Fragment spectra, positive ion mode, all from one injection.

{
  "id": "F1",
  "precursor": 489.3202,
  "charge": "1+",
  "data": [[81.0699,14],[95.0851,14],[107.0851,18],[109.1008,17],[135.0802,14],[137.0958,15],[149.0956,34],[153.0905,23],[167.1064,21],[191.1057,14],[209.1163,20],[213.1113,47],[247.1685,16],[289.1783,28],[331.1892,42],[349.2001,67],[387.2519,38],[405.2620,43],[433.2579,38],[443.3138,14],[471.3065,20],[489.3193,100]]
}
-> Ion formula C29H45O6+; adduct and structure open. Elutes at 10.8 min.
Peaks:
489.3193 = C29H45O6+ precursor
443.3138 = C28H43O4+ loss of CH2O2
433.2579 = C25H37O6+ loss of C4H8
405.2620 = C24H37O5+ loss of C5H8O
387.2519 = C24H35O4+ loss of C5H10O2
349.2001 = C20H29O5+ loss of C9H16O
331.1892 = C20H27O4+ loss of C9H18O2
289.1783 = C18H25O3+
247.1685 = C16H23O2+
213.1113 = C11H17O4+
209.1163 = C12H17O3+
191.1057 = C12H15O2+
167.1064 = C10H15O2+
153.0905 = C9H13O2+
149.0956 = C10H13O+
137.0958 = C9H13O+
135.0802 = C9H11O+
109.1008 = C8H13+
107.0851 = C8H11+
95.0851 = C7H11+
81.0699 = C6H9+

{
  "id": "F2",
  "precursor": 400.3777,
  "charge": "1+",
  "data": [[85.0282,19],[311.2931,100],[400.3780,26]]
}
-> Likely formula C24H50NO3 ([M]+, ion C24H50NO3+). Elutes at 10.8 min.
Ranked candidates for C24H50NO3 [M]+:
2-hydroxyethyl-dimethyl-(2-octadecanoyloxyethyl)azanium, CCCCCCCCCCCCCCCCCC(=O)OCC[N+](C)(C)CCO, p=0.49
something else, p=0.51
Peaks:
400.3780 = C24H50NO3+ precursor
311.2931 = C20H39O2+ loss of C4H11NO
85.0282 = C4H5O2+

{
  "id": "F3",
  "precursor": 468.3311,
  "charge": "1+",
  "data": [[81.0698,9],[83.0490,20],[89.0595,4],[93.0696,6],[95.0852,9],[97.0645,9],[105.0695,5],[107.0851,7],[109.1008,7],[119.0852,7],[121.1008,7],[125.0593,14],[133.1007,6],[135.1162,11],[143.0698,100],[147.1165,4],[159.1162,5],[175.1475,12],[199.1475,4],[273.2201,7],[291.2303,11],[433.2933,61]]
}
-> Ion formula C26H46NO6+; adduct and structure open. Elutes at 10.9 min.
Peaks:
433.2933 = C26H41O5+ loss of H2O + NH3
291.2303 = C19H31O2+ loss of C7H15NO4
273.2201 = C19H29O+ loss of C7H17NO5
199.1475 = C15H19+
175.1475 = C13H19+
159.1162 = C12H15+
147.1165 = C11H15+
143.0698 = C7H11O3+
135.1162 = C10H15+
125.0593 = C7H9O2+
119.0852 = C9H11+
109.1008 = C8H13+
107.0851 = C8H11+
105.0695 = C8H9+
97.0645 = C6H9O+
95.0852 = C7H11+
93.0696 = C7H9+
83.0490 = C5H7O+
81.0698 = C6H9+

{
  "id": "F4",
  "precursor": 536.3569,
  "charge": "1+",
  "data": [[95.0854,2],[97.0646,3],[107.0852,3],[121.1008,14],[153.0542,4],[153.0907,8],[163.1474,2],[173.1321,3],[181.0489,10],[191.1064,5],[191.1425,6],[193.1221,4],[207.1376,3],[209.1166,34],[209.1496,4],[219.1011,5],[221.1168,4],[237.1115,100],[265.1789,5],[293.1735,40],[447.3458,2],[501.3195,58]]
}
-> Ion formula C30H50NO7+; adduct and structure open. Elutes at 10.9 min.
Peaks:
501.3195 = C30H45O6+ loss of H2O + NH3
293.1735 = C17H25O4+
265.1789 = C16H25O3+
237.1115 = C13H17O4+
221.1168 = C13H17O3+
219.1011 = C13H15O3+
209.1166 = C12H17O3+
191.1425 = C13H19O+
191.1064 = C12H15O2+
181.0489 = C9H9O4+
153.0907 = C9H13O2+

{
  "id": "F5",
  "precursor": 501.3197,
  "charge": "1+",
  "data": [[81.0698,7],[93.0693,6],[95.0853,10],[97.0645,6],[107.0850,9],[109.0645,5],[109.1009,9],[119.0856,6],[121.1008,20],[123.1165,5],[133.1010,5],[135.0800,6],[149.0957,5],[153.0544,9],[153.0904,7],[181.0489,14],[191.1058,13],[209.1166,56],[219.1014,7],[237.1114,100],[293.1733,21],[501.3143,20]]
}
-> Ion formula C30H45O6+; adduct and structure open. Elutes at 10.9 min.
Peaks:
501.3143 = C30H45O6+ precursor
293.1733 = C17H25O4+
237.1114 = C13H17O4+
219.1014 = C13H15O3+
209.1166 = C12H17O3+
191.1058 = C12H15O2+
181.0489 = C9H9O4+
153.0904 = C9H13O2+
153.0544 = C8H9O3+
149.0957 = C10H13O+
135.0800 = C9H11O+
123.1165 = C9H15+
119.0856 = C9H11+
109.1009 = C8H13+
109.0645 = C7H9O+
107.0850 = C8H11+
97.0645 = C6H9O+
95.0853 = C7H11+
93.0693 = C7H9+
81.0698 = C6H9+

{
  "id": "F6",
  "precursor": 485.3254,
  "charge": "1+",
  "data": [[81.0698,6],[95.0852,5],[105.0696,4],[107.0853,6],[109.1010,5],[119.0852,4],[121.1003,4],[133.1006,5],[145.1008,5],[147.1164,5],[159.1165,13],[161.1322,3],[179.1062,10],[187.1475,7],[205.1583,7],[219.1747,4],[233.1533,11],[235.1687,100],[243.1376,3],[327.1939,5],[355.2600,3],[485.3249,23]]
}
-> Ion formula C30H45O5+; adduct and structure open. Class: Prenol lipids. Elutes at 11.0 min.
Peaks:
485.3249 = C30H45O5+ precursor
327.1939 = C21H27O3+ loss of C9H18O2
235.1687 = C15H23O2+
233.1533 = C15H21O2+
205.1583 = C14H21O+
187.1475 = C14H19+
179.1062 = C11H15O2+
159.1165 = C12H15+
147.1164 = C11H15+
119.0852 = C9H11+
109.1010 = C8H13+
107.0853 = C8H11+
105.0696 = C8H9+
95.0852 = C7H11+
81.0698 = C6H9+

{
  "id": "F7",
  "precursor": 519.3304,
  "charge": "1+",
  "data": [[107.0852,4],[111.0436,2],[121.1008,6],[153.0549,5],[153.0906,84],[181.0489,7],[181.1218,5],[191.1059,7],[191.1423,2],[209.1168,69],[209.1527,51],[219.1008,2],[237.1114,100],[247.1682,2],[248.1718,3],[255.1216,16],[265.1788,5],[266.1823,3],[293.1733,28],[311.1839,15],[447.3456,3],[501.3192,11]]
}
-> Likely formula C30H46O7 ([M+H]+, ion C30H47O7+). Elutes at 11.0 min.
Peaks:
501.3192 = C30H45O6+ loss of H2O
311.1839 = C17H27O5+
293.1733 = C17H25O4+
265.1788 = C16H25O3+
255.1216 = C13H19O5+
237.1114 = C13H17O4+
209.1527 = C13H21O2+
209.1168 = C12H17O3+
191.1059 = C12H15O2+
181.1218 = C11H17O2+
181.0489 = C9H9O4+
153.0906 = C9H13O2+
153.0549 = C8H9O3+

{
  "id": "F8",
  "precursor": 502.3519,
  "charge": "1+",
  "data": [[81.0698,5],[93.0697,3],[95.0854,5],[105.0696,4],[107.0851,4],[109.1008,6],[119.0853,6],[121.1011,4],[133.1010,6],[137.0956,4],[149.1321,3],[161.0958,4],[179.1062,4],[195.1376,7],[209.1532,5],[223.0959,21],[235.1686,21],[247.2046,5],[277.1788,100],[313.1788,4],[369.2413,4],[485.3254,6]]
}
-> Formula only (level 4): ion C30H48NO5+; adduct uncertain. Elutes at 11.0 min.
Peaks:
485.3254 = C30H45O5+ loss of NH3
313.1788 = C20H25O3+ loss of C10H23NO2
277.1788 = C17H25O3+
247.2046 = C17H27O+
235.1686 = C15H23O2+
223.0959 = C12H15O4+
209.1532 = C13H21O2+
195.1376 = C12H19O2+
119.0853 = C9H11+
109.1008 = C8H13+
107.0851 = C8H11+
95.0854 = C7H11+
81.0698 = C6H9+

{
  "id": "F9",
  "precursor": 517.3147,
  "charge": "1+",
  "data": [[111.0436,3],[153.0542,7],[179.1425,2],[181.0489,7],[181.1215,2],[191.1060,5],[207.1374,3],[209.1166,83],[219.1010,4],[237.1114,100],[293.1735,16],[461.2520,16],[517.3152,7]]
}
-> Ion formula C30H45O7+; adduct and structure open. Elutes at 11.0 min.
Peaks:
517.3152 = C30H45O7+ precursor
461.2520 = C26H37O7+ loss of C4H8
293.1735 = C17H25O4+
237.1114 = C13H17O4+
209.1166 = C12H17O3+
191.1060 = C12H15O2+
181.0489 = C9H9O4+
153.0542 = C8H9O3+

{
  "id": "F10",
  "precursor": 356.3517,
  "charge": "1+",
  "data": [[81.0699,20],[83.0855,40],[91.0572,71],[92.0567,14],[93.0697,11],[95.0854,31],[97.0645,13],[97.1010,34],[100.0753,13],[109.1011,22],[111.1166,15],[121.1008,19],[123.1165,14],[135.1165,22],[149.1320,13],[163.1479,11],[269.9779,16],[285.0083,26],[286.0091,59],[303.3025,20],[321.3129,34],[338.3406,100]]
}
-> Ion formula C22H46NO2+; adduct and structure open. Elutes at 11.1 min.
Peaks:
338.3406 = C22H44NO+ loss of H2O
163.1479 = C12H19+ loss of C10H27NO2
149.1320 = C11H17+
135.1165 = C10H15+
123.1165 = C9H15+
111.1166 = C8H15+
109.1011 = C8H13+
97.1010 = C7H13+
97.0645 = C6H9O+
95.0854 = C7H11+
93.0697 = C7H9+
83.0855 = C6H11+
81.0699 = C6H9+

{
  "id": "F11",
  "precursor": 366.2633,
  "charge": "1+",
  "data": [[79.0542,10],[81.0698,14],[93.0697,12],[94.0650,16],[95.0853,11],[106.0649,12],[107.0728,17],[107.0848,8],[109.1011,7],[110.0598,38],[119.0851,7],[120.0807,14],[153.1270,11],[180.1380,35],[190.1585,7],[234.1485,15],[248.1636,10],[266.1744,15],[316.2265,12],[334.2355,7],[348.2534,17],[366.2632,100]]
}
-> Ion formula C21H36NO4+; adduct and structure open. Elutes at 11.7 min.
Peaks:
366.2632 = C21H36NO4+ precursor
348.2534 = C21H34NO3+ loss of H2O
316.2265 = C20H30NO2+ loss of CH6O2
266.1744 = C15H24NO3+ loss of C6H12O
248.1636 = C15H22NO2+ loss of C6H14O2
234.1485 = C14H20NO2+ loss of C7H16O2
190.1585 = C13H20N+ loss of C8H16O4
180.1380 = C11H18NO+ loss of C10H18O3
153.1270 = C10H17O+
120.0807 = C8H10N+
119.0851 = C9H11+
110.0598 = C6H8NO+
109.1011 = C8H13+
107.0848 = C8H11+
107.0728 = C7H9N+•
106.0649 = C7H8N+
95.0853 = C7H11+
94.0650 = C6H8N+
93.0697 = C7H9+
81.0698 = C6H9+
79.0542 = C6H7+

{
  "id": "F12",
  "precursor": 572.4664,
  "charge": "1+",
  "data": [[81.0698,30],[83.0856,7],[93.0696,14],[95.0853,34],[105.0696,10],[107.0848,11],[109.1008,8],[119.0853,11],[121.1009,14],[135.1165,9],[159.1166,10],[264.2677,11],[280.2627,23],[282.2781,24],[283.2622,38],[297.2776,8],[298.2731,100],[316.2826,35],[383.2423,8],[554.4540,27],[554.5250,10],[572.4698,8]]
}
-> Ion C36H62NO4+; neutral C36H61NO4, RDBE 7; structure open. Elutes at 12.1 min.
Peaks:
572.4698 = C36H62NO4+ precursor
554.4540 = C36H60NO3+ loss of H2O
316.2826 = C18H38NO3+
298.2731 = C18H36NO2+
297.2776 = C19H37O2+
283.2622 = C18H35O2+
282.2781 = C18H36NO+
280.2627 = C18H34NO+
264.2677 = C18H34N+
159.1166 = C12H15+
135.1165 = C10H15+
119.0853 = C9H11+
109.1008 = C8H13+
107.0848 = C8H11+
105.0696 = C8H9+
95.0853 = C7H11+
93.0696 = C7H9+
83.0856 = C6H11+
81.0698 = C6H9+
